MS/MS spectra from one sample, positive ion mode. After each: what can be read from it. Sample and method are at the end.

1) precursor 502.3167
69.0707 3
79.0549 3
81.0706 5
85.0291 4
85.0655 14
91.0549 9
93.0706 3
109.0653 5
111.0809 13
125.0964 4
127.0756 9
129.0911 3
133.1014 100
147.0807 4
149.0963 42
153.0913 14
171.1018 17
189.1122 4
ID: C29H40O6, [M+NH4]+: CCCc1ccc(C2OC(C(O)CO)C3OC(c4ccc(CCC)cc4)OC(CCC)C3O2)cc1 or an isomer (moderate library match). (Benzenoids / Benzene and substituted derivatives). Elutes at 157 s. Collision energy 35.
Assigned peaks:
- 189.1122: C9H17O4+
- 171.1018: C9H15O3+
- 153.0913: C9H13O2+
- 149.0963: C10H13O+
- 147.0807: C10H11O+
- 133.1014: C10H13+
- 109.0653: C7H9O+
- 91.0549: C7H7+
- 85.0655: C5H9O+
- 79.0549: C6H7+

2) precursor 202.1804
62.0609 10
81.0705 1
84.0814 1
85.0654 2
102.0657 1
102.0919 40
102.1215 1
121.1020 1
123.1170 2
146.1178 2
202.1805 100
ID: Putatively 4-Hydroxy-1-(2-hydroxyethyl)-2,2,6,6-tetramethylpiperidine (C11H23NO2, [M+H]+): CC1(C)CC(O)CC(C)(C)N1CCO. Elutes at 164 s. Collision energy 35.
Assigned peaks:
- 202.1805: C11H24NO2+ precursor
- 146.1178: C7H16NO2+
- 123.1170: C9H15+
- 102.0919: C5H12NO+
- 85.0654: C5H9O+
- 84.0814: C5H10N+ tetrahydropyridinium (piperidine type)
- 81.0705: C6H9+
- 62.0609: C2H8NO+

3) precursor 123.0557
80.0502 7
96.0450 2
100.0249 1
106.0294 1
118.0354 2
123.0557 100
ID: Best structure, with high confidence: Nicotinamide, NC(=O)c1cccnc1 (C6H6N2O, [M+H]+). Class: Pyridines and derivatives. (p = 0.90). Elutes at 170 s. Collision energy 35.
Assigned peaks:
- 123.0557: C6H7N2O+ precursor
- 106.0294: C6H4NO+
- 96.0450: C5H6NO+
- 80.0502: C5H6N+
Possible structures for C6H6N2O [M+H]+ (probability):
- Nicotinamide, NC(=O)c1cccnc1 (0.90)
- Isonicotinamide, NC(=O)c1ccncc1 (0.04)
- none of these (0.06)

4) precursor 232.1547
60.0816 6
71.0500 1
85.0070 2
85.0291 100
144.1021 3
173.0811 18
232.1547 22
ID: Lipid CAR 4:0 (C11H22NO4, [M]+), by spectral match. Belongs to acylcarnitine. Elutes at 192 s. Collision energy 35.
Assigned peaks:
- 232.1547: C11H22NO4+ precursor
- 173.0811: C8H13O4+
- 144.1021: C7H14NO2+
- 85.0291: C4H5O2+
- 71.0500: C4H7O+
- 60.0816: C3H10N+

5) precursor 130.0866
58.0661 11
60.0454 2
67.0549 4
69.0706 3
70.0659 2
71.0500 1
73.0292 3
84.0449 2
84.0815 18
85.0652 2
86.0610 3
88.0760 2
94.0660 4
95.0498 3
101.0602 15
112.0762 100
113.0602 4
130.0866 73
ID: The ion is C6H12NO2+. (p = 1.00). Elutes at 173 s. Collision energy 35.
Assigned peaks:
- 130.0866: C6H12NO2+ precursor
- 113.0602: C6H9O2+
- 112.0762: C6H10NO+
- 101.0602: C5H9O2+
- 84.0815: C5H10N+
- 58.0661: C3H8N+

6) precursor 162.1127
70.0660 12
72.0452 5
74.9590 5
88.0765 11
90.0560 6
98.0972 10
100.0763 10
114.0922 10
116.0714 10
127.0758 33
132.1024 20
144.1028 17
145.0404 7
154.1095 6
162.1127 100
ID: The ion is C7H16NO3+. (p = 0.99). Elutes at 182 s. Collision energy 35.
Assigned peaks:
- 162.1127: C7H16NO3+ precursor
- 144.1028: C7H14NO2+
- 132.1024: C6H14NO2+
- 127.0758: C7H11O2+
- 116.0714: C5H10NO2+
- 114.0922: C6H12NO+
- 100.0763: C5H10NO+
- 98.0972: C6H12N+
- 90.0560: C3H8NO2+
- 88.0765: C4H10NO+
- 72.0452: C3H6NO+
- 70.0660: C4H8N+

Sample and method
Species: Mus musculus
MS platform: Thermo Q Exactive Orbitrap
Study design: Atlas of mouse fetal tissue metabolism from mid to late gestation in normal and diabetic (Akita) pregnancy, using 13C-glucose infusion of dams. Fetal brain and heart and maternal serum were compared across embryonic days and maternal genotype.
Health: diabetic pregnancy (hyperglycemic)
Treatment: 13C-glucose infusion of dam for 3 hours
Material: fetal heart
Genotype: Akita diabetic dam
Time: embryonic day 10
Study: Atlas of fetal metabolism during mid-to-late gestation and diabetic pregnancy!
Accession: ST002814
